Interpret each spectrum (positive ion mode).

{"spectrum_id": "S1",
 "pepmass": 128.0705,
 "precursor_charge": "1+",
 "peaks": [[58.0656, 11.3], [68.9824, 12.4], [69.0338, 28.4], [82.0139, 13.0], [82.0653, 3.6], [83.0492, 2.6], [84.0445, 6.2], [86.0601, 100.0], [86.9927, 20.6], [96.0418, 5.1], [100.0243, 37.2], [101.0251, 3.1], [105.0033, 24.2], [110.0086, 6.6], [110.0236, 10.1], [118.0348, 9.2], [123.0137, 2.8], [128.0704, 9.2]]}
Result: The ion is C6H10NO2+. Retention time: 0.4 min.
Assigned peaks: m/z 58.0656 C3H8N+ (C3H2O2 lost); m/z 69.0338 C4H5O+ (C2H5NO lost); m/z 84.0445 C4H6NO+ (C2H4O lost); m/z 86.0601 C4H8NO+ (C2H2O lost); m/z 128.0704 C6H10NO2+ (precursor)

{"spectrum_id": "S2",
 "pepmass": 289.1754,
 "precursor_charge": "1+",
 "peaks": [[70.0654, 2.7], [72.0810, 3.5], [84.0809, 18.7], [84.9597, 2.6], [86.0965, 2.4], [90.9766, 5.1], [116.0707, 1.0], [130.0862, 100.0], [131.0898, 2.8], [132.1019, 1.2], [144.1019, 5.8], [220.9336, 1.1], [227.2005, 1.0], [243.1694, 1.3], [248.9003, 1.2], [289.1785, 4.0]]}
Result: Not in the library, but it fragments like ValylIsoleucine (CCC(C)C(NC(=O)C(N)C(C)C)C(=O)O) offset by +58.0055 = +C2H2O2. So [M+H]+ of C13H24N2O5. The formula is firmer than the structure. Retention time: 1.2 min.
Assigned peaks: m/z 70.0654 C4H8N+; m/z 72.0810 C4H10N+; m/z 84.0809 C5H10N+; m/z 86.0965 C5H12N+; m/z 116.0707 C5H10NO2+ (C8H15NO3 lost); m/z 130.0862 C6H12NO2+ (C7H13NO3 lost); m/z 132.1019 C6H14NO2+ (C7H11NO3 lost); m/z 144.1019 C7H14NO2+ (C6H11NO3 lost); m/z 243.1694 C12H23N2O3+ (CH2O2 lost); m/z 289.1785 C13H25N2O5+ (precursor)

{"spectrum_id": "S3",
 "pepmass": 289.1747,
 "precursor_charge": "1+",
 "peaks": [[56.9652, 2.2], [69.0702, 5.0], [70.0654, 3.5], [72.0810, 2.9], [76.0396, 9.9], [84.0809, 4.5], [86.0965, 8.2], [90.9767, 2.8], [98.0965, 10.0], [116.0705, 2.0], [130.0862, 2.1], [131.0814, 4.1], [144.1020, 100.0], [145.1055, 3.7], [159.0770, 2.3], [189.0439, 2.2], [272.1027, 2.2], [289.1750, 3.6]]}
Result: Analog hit: Leucylvaline | CC(C)CC(N)C(=O)NC(C(=O)O)C(C)C | [M+H]+ | delta +58.0055 | +C2H2O2. Ion C13H25N2O5+, neutral C13H24N2O5. The link is tentative. Retention time: 0.7 min.
Assigned peaks: m/z 69.0702 C5H9+; m/z 70.0654 C4H8N+; m/z 72.0810 C4H10N+; m/z 86.0965 C5H12N+; m/z 116.0705 C5H10NO2+ (C8H15NO3 lost); m/z 130.0862 C6H12NO2+ (C7H13NO3 lost); m/z 144.1020 C7H14NO2+ (C6H11NO3 lost); m/z 289.1750 C13H25N2O5+ (precursor)

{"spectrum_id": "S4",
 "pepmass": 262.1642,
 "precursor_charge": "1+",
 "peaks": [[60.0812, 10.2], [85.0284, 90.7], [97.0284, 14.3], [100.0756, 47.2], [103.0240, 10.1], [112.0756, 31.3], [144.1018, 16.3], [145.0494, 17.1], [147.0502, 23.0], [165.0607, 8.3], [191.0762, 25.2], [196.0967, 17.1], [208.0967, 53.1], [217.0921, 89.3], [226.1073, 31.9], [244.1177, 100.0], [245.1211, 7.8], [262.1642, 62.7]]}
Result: Level 3: CAR 5:0;O | C12H23NO5 | [M+H]+. Retention time: 0.5 min.
Assigned peaks: m/z 60.0812 C3H10N+; m/z 85.0284 C4H5O2+ (C8H19NO3 lost); m/z 97.0284 C5H5O2+ (C7H19NO3 lost); m/z 100.0756 C5H10NO+ (C7H14O4 lost); m/z 112.0756 C6H10NO+ (C6H14O4 lost); m/z 144.1018 C7H14NO2+ (C5H10O3 lost); m/z 145.0494 C6H9O4+ (C6H15NO lost); m/z 196.0967 C10H14NO3+ (C2H10O2 lost); m/z 262.1642 C12H24NO5+ (precursor)

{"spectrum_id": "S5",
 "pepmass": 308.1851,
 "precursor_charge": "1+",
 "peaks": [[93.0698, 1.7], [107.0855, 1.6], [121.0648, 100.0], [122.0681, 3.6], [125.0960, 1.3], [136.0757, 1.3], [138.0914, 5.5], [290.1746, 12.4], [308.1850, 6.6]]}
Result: Ion C17H26NO4+, likely [M+H]+ of C17H25NO4; structure open. Retention time: 3.7 min.
Chance of each structure for C17H25NO4 [M+H]+: O=C(O)CCCCCCCC(=O)NCCc1ccc(O)cc1 (in silico), p=16%; not listed, p=84%
Assigned peaks: m/z 121.0648 C8H9O+ (C9H17NO3 lost); m/z 138.0914 C8H12NO+ (C9H14O3 lost); m/z 290.1746 C17H24NO3+ (H2O lost); m/z 308.1850 C17H26NO4+ (precursor)

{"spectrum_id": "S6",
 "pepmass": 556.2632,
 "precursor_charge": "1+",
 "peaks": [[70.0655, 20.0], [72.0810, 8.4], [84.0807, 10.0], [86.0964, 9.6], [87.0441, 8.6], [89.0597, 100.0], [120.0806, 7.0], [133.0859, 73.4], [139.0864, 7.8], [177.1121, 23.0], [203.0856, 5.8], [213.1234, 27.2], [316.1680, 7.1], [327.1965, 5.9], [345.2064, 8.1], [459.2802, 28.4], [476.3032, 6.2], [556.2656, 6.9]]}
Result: The ion is C20H46NO14S+. Retention time: 2.5 min.
Assigned peaks: m/z 87.0441 C4H7O2+; m/z 89.0597 C4H9O2+; m/z 177.1121 C8H17O4+; m/z 203.0856 C16H11+; m/z 459.2802 C20H43O11+ (H3NO3S lost); m/z 556.2656 C20H46NO14S+ (precursor)

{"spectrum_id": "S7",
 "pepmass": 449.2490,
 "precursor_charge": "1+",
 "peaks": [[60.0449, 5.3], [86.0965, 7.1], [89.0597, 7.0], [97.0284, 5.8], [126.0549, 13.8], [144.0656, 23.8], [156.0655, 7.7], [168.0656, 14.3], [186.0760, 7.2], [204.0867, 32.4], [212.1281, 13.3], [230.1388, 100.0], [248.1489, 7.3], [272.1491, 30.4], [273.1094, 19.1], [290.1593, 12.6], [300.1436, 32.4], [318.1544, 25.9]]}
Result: Ion C20H37N2O9+, likely [M+H]+ of C20H36N2O9; structure open. Likely class: Carboxylic acids and derivatives. Retention time: 3.2 min.
Assigned peaks: m/z 60.0449 C2H6NO+; m/z 86.0965 C5H12N+; m/z 89.0597 C4H9O2+; m/z 97.0284 C5H5O2+; m/z 126.0549 C6H8NO2+; m/z 144.0656 C6H10NO3+; m/z 156.0655 C7H10NO3+; m/z 168.0656 C8H10NO3+; m/z 186.0760 C8H12NO4+; m/z 204.0867 C8H14NO5+; m/z 212.1281 C11H18NO3+; m/z 230.1388 C11H20NO4+; m/z 248.1489 C11H22NO5+; m/z 272.1491 C13H22NO5+ (C7H15NO4 lost); m/z 273.1094 C11H17N2O6+ (C9H20O3 lost); m/z 290.1593 C13H24NO6+ (C7H13NO3 lost); m/z 300.1436 C14H22NO6+ (C6H15NO3 lost); m/z 318.1544 C14H24NO7+ (C6H13NO2 lost)

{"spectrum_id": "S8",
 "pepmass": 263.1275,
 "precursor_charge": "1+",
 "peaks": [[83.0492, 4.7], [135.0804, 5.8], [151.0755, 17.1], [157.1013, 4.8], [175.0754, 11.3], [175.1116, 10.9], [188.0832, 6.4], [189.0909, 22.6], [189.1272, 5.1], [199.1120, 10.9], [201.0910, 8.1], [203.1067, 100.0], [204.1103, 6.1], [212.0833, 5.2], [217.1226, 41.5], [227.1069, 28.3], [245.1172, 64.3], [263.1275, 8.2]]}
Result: The ion is C15H19O4+. Retention time: 3.7 min.
Chance of each structure for C15H18O4 [M+H]+: CC(=CCC1=CC(=O)C(C)=C(C)C1=O)CCC(=O)O, p=9%; Cc1c(O)cc(C=CC2(C)CCC(=O)O2)c(O)c1C, p=8%; not listed, p=83%
Assigned peaks: m/z 83.0492 C5H7O+ (C10H12O3 lost); m/z 135.0804 C9H11O+ (C6H8O3 lost); m/z 151.0755 C9H11O2+ (C6H8O2 lost); m/z 157.1013 C12H13+ (C3H6O4 lost); m/z 175.0754 C11H11O2+ (C4H8O2 lost); m/z 175.1116 C12H15O+ (C3H4O3 lost); m/z 189.0909 C12H13O2+ (C3H6O2 lost); m/z 189.1272 C13H17O+ (C2H2O3 lost); m/z 199.1120 C14H15O+ (CH2O2 + H2O lost); m/z 201.0910 C13H13O2+ (C2H6O2 lost); m/z 203.1067 C13H15O2+ (C2H4O2 lost); m/z 217.1226 C14H17O2+ (CH2O2 lost); m/z 227.1069 C15H15O2+ (2 H2O lost); m/z 245.1172 C15H17O3+ (H2O lost); m/z 263.1275 C15H19O4+ (precursor)

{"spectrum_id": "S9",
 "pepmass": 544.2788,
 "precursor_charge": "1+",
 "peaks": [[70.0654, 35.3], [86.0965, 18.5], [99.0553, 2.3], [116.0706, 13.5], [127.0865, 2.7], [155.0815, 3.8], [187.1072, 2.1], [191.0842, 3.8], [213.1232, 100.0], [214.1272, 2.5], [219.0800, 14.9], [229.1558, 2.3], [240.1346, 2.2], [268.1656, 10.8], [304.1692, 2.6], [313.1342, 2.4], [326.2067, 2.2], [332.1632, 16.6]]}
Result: Ion C24H42N5O7S+, likely [M+H]+ of C24H41N5O7S; structure open. Likely class: Polypeptides. Retention time: 1.8 min.
Assigned peaks: m/z 70.0654 C4H8N+; m/z 86.0965 C5H12N+; m/z 116.0706 C5H10NO2+; m/z 213.1232 C10H17N2O3+; m/z 268.1656 C13H22N3O3+

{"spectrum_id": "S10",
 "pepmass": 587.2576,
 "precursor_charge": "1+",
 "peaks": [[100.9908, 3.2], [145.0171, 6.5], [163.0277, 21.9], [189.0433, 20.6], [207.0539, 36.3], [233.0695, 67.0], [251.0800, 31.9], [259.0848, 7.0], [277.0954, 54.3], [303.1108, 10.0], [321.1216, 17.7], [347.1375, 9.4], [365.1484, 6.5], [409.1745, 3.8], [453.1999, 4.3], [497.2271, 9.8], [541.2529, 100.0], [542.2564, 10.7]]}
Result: No annotation. Retention time: 2.8 min.

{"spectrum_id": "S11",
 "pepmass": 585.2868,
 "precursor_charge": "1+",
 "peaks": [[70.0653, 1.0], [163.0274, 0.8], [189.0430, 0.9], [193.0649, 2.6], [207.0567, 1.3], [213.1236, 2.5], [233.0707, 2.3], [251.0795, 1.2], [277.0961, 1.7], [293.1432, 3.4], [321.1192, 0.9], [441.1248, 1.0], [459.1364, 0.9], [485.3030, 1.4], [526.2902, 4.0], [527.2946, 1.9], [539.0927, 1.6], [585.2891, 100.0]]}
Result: Unknown. Retention time: 2.9 min.

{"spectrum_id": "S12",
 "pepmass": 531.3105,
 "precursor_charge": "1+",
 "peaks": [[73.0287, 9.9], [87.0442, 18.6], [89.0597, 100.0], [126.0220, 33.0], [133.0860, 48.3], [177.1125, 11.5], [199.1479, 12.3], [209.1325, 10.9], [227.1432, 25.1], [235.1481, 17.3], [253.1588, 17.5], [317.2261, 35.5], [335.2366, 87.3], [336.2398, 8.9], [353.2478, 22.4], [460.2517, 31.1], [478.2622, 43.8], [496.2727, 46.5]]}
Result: Ion C26H47N2O7S+, likely [M+NH4]+ of C26H43NO7S; structure open. Likely class: Steroids and steroid derivatives. Retention time: 3.7 min.
Chance of each structure for C26H43NO7S [M+NH4]+: 7-oxo-taurodeoxycholate, CC(CCC(=O)NCCS(=O)(=O)O)C1CCC2C3C(=O)CC4CC(O)CCC4(C)C3CC(O)C12C, p=45%; not listed, p=55%
Assigned peaks: m/z 73.0287 C3H5O2+; m/z 87.0442 C4H7O2+; m/z 126.0220 C2H8NO3S+; m/z 199.1479 C15H19+; m/z 227.1432 C16H19O+; m/z 460.2517 C26H38NO4S+ (H9NO3 lost); m/z 478.2622 C26H40NO5S+ (2 H2O + NH3 lost); m/z 496.2727 C26H42NO6S+ (H2O + NH3 lost)

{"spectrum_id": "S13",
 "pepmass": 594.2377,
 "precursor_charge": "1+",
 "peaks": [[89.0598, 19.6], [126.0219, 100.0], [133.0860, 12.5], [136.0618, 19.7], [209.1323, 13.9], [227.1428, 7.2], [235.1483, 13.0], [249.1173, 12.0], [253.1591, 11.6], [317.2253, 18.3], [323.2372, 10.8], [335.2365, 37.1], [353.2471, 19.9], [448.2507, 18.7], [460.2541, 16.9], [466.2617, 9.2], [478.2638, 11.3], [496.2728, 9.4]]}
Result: The ion is C26H44NO10S2+. Likely class: Steroids and steroid derivatives. Retention time: 2.7 min.
Assigned peaks: m/z 89.0598 C4H9O2+; m/z 126.0219 C2H8NO3S+; m/z 209.1323 C16H17+; m/z 227.1428 C16H19O+; m/z 235.1483 C18H19+; m/z 249.1173 C14H19NOS+•; m/z 253.1591 C18H21O+; m/z 317.2253 C24H29+; m/z 323.2372 C23H31O+; m/z 335.2365 C24H31O+; m/z 353.2471 C24H33O2+; m/z 448.2507 C25H38NO4S+ (CH6O6S lost); m/z 466.2617 C25H40NO5S+ (CH4O5S lost); m/z 496.2728 C26H42NO6S+ (H2O4S lost)

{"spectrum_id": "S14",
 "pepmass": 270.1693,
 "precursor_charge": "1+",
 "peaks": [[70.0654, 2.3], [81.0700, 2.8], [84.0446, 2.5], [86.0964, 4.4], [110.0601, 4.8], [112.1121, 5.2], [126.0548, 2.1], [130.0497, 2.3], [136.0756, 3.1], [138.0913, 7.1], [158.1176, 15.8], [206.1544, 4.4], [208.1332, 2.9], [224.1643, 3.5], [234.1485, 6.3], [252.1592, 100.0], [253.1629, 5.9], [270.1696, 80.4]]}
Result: The ion is C14H24NO4+. Retention time: 3.1 min.
Assigned peaks: m/z 86.0964 C5H12N+ (C9H12O4 lost); m/z 110.0601 C6H8NO+ (C8H16O3 lost); m/z 112.1121 C7H14N+ (C7H10O4 lost); m/z 138.0913 C8H12NO+ (C6H12O3 lost); m/z 158.1176 C8H16NO2+ (C6H8O2 lost); m/z 206.1544 C13H20NO+ (CH2O2 + H2O lost); m/z 234.1485 C14H20NO2+ (2 H2O lost); m/z 252.1592 C14H22NO3+ (H2O lost); m/z 270.1696 C14H24NO4+ (precursor)

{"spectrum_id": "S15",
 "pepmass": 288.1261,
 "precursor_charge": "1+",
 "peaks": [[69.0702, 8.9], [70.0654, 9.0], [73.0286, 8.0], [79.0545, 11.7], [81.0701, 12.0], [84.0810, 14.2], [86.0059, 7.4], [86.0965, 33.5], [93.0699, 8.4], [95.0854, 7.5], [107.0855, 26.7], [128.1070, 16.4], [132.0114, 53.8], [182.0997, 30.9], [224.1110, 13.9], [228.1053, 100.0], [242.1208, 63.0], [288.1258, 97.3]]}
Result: Ion C13H22NO4S+, likely [M+H]+ of C13H21NO4S; structure open. Likely class: Carboxylic acids and derivatives. Retention time: 3.0 min.
Assigned peaks: m/z 69.0702 C5H9+; m/z 70.0654 C4H8N+; m/z 73.0286 C3H5O2+; m/z 79.0545 C6H7+; m/z 81.0701 C6H9+; m/z 84.0810 C5H10N+; m/z 86.0059 C3H4NS+; m/z 86.0965 C5H12N+; m/z 93.0699 C7H9+ (C6H13NO4S lost); m/z 95.0854 C7H11+ (C6H11NO4S lost); m/z 107.0855 C8H11+ (C5H11NO4S lost); m/z 128.1070 C7H14NO+ (C6H8O3S lost); m/z 132.0114 C4H6NO2S+ (C9H16O2 lost); m/z 182.0997 C10H16NS+ (C3H6O4 lost); m/z 224.1110 C12H18NOS+ (CH2O2 + H2O lost); m/z 228.1053 C11H18NO2S+ (C2H4O2 lost); m/z 242.1208 C12H20NO2S+ (CH2O2 lost); m/z 288.1258 C13H22NO4S+ (precursor)

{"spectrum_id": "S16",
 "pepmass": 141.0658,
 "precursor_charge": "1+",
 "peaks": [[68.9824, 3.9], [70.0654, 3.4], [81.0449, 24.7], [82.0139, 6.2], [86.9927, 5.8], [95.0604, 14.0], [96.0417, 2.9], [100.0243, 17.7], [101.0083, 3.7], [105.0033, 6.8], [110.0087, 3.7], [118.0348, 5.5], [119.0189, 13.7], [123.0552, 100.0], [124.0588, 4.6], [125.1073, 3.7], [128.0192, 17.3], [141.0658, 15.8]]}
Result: Ion C6H9N2O2+, likely [M+H]+ of C6H8N2O2; structure open. Retention time: 0.3 min.
Chance of each structure for C6H8N2O2 [M+H]+: imidazole propionate, O=C(O)CCc1c[nH]cn1, p=47%; 2-(1,2-dihydropyrazin-2-yl)acetic acid, O=C(O)CC1C=NC=CN1, p=5%; not listed, p=48%
Assigned peaks: m/z 81.0449 C4H5N2+ (C2H4O2 lost); m/z 95.0604 C5H7N2+ (CH2O2 lost); m/z 123.0552 C6H7N2O+ (H2O lost); m/z 141.0658 C6H9N2O2+ (precursor)

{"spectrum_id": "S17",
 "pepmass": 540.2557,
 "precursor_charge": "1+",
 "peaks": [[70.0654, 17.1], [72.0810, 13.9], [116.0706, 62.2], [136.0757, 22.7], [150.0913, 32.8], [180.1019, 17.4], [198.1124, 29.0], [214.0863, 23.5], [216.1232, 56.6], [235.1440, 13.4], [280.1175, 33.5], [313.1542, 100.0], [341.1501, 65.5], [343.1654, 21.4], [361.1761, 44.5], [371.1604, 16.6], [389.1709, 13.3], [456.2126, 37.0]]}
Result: Ion C25H38N3O10+, likely [M+H]+ of C25H37N3O10; structure open. Likely class: Carboxylic acids and derivatives. Retention time: 1.7 min.
Chance of each structure for C25H37N3O10 [M+H]+: CC(C)C(NCC(=O)C(O)C(O)C(O)CO)C(=O)NC(Cc1ccc(O)cc1)C(=O)N1CCCC1C(=O)O (in silico), p=11%; CC(C)C(NC(=O)C(Cc1ccc(O)cc1)NCC(=O)C(O)C(O)C(O)CO)C(=O)N1CCCC1C(=O)O (in silico), p=6%; not listed, p=83%
Assigned peaks: m/z 70.0654 C4H8N+; m/z 72.0810 C4H10N+; m/z 116.0706 C5H10NO2+; m/z 136.0757 C8H10NO+; m/z 150.0913 C9H12NO+; m/z 180.1019 C10H14NO2+; m/z 198.1124 C10H16NO3+; m/z 214.0863 C13H12NO2+; m/z 216.1232 C10H18NO4+; m/z 235.1440 C13H19N2O2+; m/z 280.1175 C14H18NO5+; m/z 313.1542 C18H21N2O3+; m/z 343.1654 C19H23N2O4+ (C6H15NO6 lost); m/z 361.1761 C19H25N2O5+ (C6H13NO5 lost); m/z 389.1709 C20H25N2O6+ (C5H13NO4 lost); m/z 456.2126 C24H30N3O6+ (CH8O4 lost)

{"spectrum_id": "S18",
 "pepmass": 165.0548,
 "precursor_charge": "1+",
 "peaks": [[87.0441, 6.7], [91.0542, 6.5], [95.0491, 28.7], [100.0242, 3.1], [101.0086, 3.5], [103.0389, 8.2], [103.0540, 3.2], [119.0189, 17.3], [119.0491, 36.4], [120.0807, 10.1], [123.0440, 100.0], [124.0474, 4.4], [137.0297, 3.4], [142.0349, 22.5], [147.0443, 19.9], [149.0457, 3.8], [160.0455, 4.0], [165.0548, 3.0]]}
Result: [M+H]+ of C9H8O3; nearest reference O=C1CCc2ccc(O)cc2O1, or a close isomer. Belongs to Phenylpropanoids and polyketides > 3,4-dihydrocoumarins. Retention time: 0.4 min.
Assigned peaks: m/z 95.0491 C6H7O+ (C3H2O2 lost); m/z 103.0540 C8H7+ (CH2O3 lost); m/z 119.0491 C8H7O+ (CH2O2 lost); m/z 123.0440 C7H7O2+ (C2H2O lost); m/z 147.0443 C9H7O2+ (H2O lost); m/z 165.0548 C9H9O3+ (precursor)

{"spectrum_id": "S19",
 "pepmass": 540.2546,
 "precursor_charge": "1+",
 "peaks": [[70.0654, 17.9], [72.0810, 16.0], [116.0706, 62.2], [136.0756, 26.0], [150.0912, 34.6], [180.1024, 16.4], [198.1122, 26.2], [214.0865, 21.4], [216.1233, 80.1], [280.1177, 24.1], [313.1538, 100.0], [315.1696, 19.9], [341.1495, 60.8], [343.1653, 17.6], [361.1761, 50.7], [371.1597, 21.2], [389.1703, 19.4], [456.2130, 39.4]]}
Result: Ion C25H38N3O10+, likely [M+H]+ of C25H37N3O10; structure open. Likely class: Carboxylic acids and derivatives. Retention time: 1.2 min.
Chance of each structure for C25H37N3O10 [M+H]+: CC(C)C(NCC(=O)C(O)C(O)C(O)CO)C(=O)NC(Cc1ccc(O)cc1)C(=O)N1CCCC1C(=O)O (in silico), p=11%; CC(C)C(NC(=O)C(Cc1ccc(O)cc1)NCC(=O)C(O)C(O)C(O)CO)C(=O)N1CCCC1C(=O)O (in silico), p=6%; not listed, p=83%
Assigned peaks: m/z 70.0654 C4H8N+; m/z 72.0810 C4H10N+; m/z 116.0706 C5H10NO2+; m/z 136.0756 C8H10NO+; m/z 150.0912 C9H12NO+; m/z 180.1024 C10H14NO2+; m/z 198.1122 C10H16NO3+; m/z 214.0865 C13H12NO2+; m/z 216.1233 C10H18NO4+; m/z 280.1177 C14H18NO5+; m/z 313.1538 C18H21N2O3+; m/z 315.1696 C18H23N2O3+; m/z 343.1653 C19H23N2O4+ (C6H15NO6 lost); m/z 361.1761 C19H25N2O5+ (C6H13NO5 lost); m/z 389.1703 C20H25N2O6+ (C5H13NO4 lost); m/z 456.2130 C24H30N3O6+ (CH8O4 lost)

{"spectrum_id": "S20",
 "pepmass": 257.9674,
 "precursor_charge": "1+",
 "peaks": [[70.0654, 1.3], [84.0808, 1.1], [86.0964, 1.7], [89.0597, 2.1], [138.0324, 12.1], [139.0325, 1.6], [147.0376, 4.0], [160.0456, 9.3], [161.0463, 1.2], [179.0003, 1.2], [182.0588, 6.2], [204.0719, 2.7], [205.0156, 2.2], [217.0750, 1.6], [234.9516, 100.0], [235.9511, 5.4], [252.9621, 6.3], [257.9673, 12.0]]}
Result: Unknown. Retention time: 2.7 min.

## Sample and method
Source: Homo sapiens
MS platform: Q Exactive
Study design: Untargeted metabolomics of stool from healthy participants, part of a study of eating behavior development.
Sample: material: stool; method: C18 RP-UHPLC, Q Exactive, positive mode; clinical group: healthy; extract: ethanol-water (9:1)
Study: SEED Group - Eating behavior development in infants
